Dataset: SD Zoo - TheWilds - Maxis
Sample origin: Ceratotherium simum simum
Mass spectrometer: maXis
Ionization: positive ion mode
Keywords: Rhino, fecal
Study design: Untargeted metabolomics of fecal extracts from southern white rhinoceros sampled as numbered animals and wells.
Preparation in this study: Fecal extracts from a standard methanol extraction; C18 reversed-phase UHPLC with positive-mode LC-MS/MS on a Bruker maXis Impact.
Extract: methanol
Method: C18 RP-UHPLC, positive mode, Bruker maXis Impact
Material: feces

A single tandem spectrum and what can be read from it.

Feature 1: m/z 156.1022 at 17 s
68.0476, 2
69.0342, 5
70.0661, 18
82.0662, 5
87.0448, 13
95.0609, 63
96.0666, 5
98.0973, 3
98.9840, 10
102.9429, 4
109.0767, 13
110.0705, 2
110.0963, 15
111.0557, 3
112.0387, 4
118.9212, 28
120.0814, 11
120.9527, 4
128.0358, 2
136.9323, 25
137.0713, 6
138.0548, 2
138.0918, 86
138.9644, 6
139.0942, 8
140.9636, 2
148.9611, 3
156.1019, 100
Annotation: Fragments: 138.0918 C8H12NO+, 120.0814 C8H10N+, 110.0963 C7H12N+, 87.0448 C4H7O2+, 70.0661 C4H8N+, 69.0342 C4H5O+. Ion C8H14NO2+, likely [M+H]+ of C8H13NO2; structure open. (p = 0.93).
Structure candidates for C8H13NO2 [M+H]+, most likely first: O=C(O)CCCN1C=CCC1 (in silico): 0.06; Laburninic acid, O=C(O)C1CCN2CCCC12: 0.05; not listed: 0.89
